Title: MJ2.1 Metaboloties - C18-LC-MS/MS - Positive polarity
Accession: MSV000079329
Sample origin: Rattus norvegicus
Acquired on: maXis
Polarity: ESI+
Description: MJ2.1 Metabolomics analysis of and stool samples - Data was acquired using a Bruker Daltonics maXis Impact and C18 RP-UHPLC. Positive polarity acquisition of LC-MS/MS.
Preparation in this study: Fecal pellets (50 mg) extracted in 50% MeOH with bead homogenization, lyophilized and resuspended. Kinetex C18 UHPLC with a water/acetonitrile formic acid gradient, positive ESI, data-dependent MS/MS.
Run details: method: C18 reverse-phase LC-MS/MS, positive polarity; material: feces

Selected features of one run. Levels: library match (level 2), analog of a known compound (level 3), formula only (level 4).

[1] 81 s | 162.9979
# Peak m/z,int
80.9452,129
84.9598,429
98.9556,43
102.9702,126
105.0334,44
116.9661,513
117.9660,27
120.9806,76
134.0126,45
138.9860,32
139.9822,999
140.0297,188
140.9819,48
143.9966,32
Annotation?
Not annotated.

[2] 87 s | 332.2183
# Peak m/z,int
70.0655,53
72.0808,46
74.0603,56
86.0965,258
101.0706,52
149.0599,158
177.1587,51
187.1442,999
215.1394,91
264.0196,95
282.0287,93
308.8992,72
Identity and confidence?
Main product ions: 215.1394 C10H19N2O3+, 187.1442 C9H19N2O2+, 149.0599 C9H9O2+, 86.0965 C5H12N+. C15H30N3O5+; most likely C15H29N3O5 as [M+H]+. No structure assigned. (p = 0.96).
Possible structures for C15H29N3O5 [M+H]+ (probability): Thr-Leu-Val, CC(C)CC(NC(=O)C(N)C(C)O)C(=O)NC(C(=O)O)C(C)C: 16%; Thr-Ile-Val, CCC(C)C(NC(=O)C(N)C(C)O)C(=O)NC(C(=O)O)C(C)C: 11%; none of these: 73%

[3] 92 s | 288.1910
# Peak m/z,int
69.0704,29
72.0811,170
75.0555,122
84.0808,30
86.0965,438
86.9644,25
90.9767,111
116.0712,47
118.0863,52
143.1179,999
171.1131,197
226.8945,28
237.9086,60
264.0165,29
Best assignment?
C13H26N3O4+; most likely C13H25N3O4 as [M+H]+. No structure assigned. (p = 0.97).
Possible structures for C13H25N3O4 [M+H]+ (probability): Gly-Ile-Val, CCC(C)C(NC(=O)CN)C(=O)NC(C(=O)O)C(C)C: 23%; Gly-Leu-Val, CC(C)CC(NC(=O)CN)C(=O)NC(C(=O)O)C(C)C: 7%; none of these: 70%

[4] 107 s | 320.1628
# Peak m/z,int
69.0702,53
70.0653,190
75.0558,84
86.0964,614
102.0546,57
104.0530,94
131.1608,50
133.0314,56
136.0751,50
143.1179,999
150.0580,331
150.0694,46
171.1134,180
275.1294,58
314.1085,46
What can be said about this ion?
C13H26N3O4S+; most likely C13H25N3O4S as [M+H]+. No structure assigned. (p = 0.96).
Possible structures for C13H25N3O4S [M+H]+ (probability): Gly-Ile-Met, CCC(C)C(NC(=O)CN)C(=O)NC(CCSC)C(=O)O: 17%; none of these: 83%

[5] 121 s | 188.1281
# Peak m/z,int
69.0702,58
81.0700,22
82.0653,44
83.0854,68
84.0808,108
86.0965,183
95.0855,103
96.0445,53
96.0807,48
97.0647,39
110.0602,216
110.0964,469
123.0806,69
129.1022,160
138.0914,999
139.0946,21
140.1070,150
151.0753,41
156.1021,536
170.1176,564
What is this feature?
C9H18NO3+; most likely C9H17NO3 as [M+H]+. No structure assigned. (p = 0.97)

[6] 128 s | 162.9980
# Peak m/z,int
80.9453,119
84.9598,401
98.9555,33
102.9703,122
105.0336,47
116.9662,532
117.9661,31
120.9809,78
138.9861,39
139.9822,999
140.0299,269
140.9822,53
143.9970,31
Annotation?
Unknown.

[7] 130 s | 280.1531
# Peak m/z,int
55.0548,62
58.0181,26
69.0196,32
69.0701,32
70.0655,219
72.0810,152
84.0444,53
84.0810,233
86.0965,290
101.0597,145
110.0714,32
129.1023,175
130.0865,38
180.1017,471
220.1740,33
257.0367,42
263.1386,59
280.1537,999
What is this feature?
Fragment formulas: 180.1017 C10H14NO2+, 101.0597 C5H9O2+, 86.0965 C5H12N+, 84.0810 C5H10N+, 72.0810 C4H10N+, 70.0655 C4H8N+. Composition C15H22NO4+; not identified further. (p = 0.99)

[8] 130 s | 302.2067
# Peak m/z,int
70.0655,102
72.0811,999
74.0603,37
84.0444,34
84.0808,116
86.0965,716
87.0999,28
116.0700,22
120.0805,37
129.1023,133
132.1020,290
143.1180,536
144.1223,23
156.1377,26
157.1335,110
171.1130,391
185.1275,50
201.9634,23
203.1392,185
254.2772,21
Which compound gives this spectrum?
Peaks explained: 86.0965 C5H12N+, 72.0811 C4H10N+. C14H28N3O4+; most likely C14H27N3O4 as [M+H]+. No structure assigned. (p = 0.98).
Possible structures for C14H27N3O4 [M+H]+ (probability): Ala-Val-Ile, CCC(C)C(NC(=O)C(NC(=O)C(C)N)C(C)C)C(=O)O: 17%; Ala-Val-Leu, CC(C)CC(NC(=O)C(NC(=O)C(C)N)C(C)C)C(=O)O: 12%; none of these: 71%

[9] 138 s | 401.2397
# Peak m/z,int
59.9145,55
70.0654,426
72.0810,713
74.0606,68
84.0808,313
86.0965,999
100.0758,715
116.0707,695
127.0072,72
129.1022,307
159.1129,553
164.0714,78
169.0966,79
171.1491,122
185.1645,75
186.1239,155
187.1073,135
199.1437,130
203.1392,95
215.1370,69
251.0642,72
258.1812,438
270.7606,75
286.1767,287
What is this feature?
Peaks explained: 258.1812 C12H24N3O3+, 159.1129 C7H15N2O2+, 116.0707 C5H10NO2+, 100.0758 C5H10NO+, 86.0965 C5H12N+, 72.0810 C4H10N+. C18H33N4O6+; most likely C18H32N4O6 as [M+H]+. No structure assigned. (p = 0.97)

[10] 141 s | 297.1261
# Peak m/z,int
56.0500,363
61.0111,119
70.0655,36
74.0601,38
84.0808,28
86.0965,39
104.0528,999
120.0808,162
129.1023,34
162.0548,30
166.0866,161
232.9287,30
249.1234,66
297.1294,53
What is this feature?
[M+H]+, C14H20N2O3S, CSCCC(N)C(=O)NC(Cc1ccccc1)C(=O)O, H-Met-Phe-OH [level 2]. (Organic acids and derivatives / Carboxylic acids and derivatives)

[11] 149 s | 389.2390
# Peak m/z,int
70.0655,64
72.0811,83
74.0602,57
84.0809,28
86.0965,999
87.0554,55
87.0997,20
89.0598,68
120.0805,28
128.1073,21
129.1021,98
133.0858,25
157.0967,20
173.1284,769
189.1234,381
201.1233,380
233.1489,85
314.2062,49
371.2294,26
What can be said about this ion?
C17H33N4O6+; most likely C17H32N4O6 as [M+H]+. No structure assigned. Likely class: Polypeptides. (p = 0.96).
Possible structures for C17H32N4O6 [M+H]+ (probability): CC(C)CC(NC(=O)C(N)CO)C(=O)NC(CC(C)C)C(=O)NCC(=O)O (in silico): 12%; CCC(C)C(NC(=O)C(N)CO)C(=O)NC(CC(C)C)C(=O)NCC(=O)O (in silico): 3%; none of these: 85%

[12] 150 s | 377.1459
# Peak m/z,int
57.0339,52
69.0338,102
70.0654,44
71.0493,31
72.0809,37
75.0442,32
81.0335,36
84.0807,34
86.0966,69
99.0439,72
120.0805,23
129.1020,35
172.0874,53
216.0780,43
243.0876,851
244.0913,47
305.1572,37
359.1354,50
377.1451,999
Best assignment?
Neutral losses: H2O (water) to 359.1354. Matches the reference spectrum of Riboflavin. Formula C17H20N4O6, ion [M+H]+, structure O=c1[nH]c(=O)nc2n(CC(O)C(O)C(O)CO)c3cc(C)c(C)cc3nc1-2. Compound class: Organoheterocyclic compounds / Pteridines and derivatives.

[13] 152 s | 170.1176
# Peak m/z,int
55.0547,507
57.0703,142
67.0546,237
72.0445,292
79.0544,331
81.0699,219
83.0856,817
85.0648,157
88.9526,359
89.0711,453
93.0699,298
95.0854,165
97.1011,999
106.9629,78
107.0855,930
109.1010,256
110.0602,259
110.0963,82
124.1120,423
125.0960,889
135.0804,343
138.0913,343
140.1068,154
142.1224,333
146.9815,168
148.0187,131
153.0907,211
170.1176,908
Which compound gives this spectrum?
Fragment formulas: 125.0960 C8H13O+, 124.1120 C8H14N+, 107.0855 C8H11+, 97.1011 C7H13+, 83.0856 C6H11+, 55.0547 C4H7+. Composition C9H16NO2+; not identified further. (p = 1.00)

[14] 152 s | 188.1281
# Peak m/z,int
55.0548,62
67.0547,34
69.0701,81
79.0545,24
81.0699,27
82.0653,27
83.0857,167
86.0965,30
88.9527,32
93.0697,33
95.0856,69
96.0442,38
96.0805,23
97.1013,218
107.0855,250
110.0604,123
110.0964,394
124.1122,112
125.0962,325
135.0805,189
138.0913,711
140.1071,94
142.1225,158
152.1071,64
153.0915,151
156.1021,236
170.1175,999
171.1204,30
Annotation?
Main product ions: 170.1175 C9H16NO2+, 138.0913 C8H12NO+, 110.0964 C7H12N+. C9H18NO3+; most likely C9H17NO3 as [M+H]+. No structure assigned. (p = 0.92)

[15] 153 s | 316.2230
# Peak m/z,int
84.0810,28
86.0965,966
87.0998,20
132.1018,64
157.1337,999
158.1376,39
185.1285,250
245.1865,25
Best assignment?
C15H30N3O4+; most likely C15H29N3O4 as [M+H]+. No structure assigned. (p = 1.00).
Possible structures for C15H29N3O4 [M+H]+ (probability): Ala-Ile-Ile, CCC(C)C(NC(=O)C(NC(=O)C(C)N)C(C)CC)C(=O)O: 8%; Ala-Ile-Leu, CCC(C)C(NC(=O)C(C)N)C(=O)NC(CC(C)C)C(=O)O: 6%; Ala-Leu-Ile, CCC(C)C(NC(=O)C(CC(C)C)NC(=O)C(C)N)C(=O)O: 5%; Ala-Leu-Leu, CC(C)CC(NC(=O)C(CC(C)C)NC(=O)C(C)N)C(=O)O: 3%; none of these: 78%

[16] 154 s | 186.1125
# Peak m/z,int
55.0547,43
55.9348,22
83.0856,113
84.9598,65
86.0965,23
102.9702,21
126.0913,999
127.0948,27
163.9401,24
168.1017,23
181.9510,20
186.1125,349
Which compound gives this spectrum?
Composition C9H16NO3+; not identified further. May be an in-source fragment. (p = 0.99)

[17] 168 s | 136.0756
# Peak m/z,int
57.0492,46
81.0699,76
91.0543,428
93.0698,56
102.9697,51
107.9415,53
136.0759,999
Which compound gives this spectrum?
Composition C8H10NO+; not identified further. (p = 1.00)

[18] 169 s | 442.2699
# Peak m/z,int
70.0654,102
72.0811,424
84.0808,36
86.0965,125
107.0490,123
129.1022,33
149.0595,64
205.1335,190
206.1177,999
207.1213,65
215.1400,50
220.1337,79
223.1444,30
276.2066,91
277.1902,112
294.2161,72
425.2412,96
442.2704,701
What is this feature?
Main product ions: 206.1177 C12H16NO2+, 72.0811 C4H10N+. C25H36N3O4+; most likely C25H35N3O4 as [M+H]+. No structure assigned. Likely class: Phenols. (p = 0.96).
Possible structures for C25H35N3O4 [M+H]+ (probability): NCCCCN(CCCNC(=O)CCc1ccc(O)cc1)C(=O)CCc1ccc(O)cc1 (in silico): 17%; O=C(CCc1ccc(O)cc1)NCCCCNCCCNC(=O)CCc1ccc(O)cc1 (in silico): 3%; none of these: 80%

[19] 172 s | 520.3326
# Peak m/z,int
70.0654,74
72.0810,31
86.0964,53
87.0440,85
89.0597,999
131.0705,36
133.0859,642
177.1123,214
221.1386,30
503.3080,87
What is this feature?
Composition C22H50NO12+; not identified further. Likely class: Organooxygen compounds. (p = 0.98)

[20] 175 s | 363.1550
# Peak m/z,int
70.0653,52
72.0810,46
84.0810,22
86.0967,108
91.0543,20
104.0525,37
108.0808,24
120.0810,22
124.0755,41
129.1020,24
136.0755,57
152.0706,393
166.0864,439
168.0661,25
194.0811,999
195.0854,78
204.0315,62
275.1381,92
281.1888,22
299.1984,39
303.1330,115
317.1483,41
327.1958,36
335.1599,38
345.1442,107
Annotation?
Assigned ions: 345.1442 C18H21N2O5+, 303.1330 C16H19N2O4+, 194.0811 C10H12NO3+, 166.0864 C9H12NO2+, 152.0706 C8H10NO2+, 86.0967 C5H12N+. Tentative composition C18H23N2O6+. (p = 0.50)

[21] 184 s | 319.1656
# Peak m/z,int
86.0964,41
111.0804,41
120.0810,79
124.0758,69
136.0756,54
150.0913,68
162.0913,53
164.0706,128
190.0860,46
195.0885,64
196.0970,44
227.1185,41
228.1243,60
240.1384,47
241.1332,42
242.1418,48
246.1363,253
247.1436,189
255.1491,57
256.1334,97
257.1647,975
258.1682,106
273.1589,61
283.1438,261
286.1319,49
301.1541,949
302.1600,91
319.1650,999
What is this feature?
C17H23N2O4+; most likely C17H22N2O4 as [M+H]+. No structure assigned. (p = 0.91)

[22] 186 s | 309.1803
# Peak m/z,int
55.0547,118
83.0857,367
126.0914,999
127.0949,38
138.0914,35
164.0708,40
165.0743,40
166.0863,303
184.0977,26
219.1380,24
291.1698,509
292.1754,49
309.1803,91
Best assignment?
Tentative composition C16H25N2O4+. This ion alone may not settle the call. (p = 0.54)
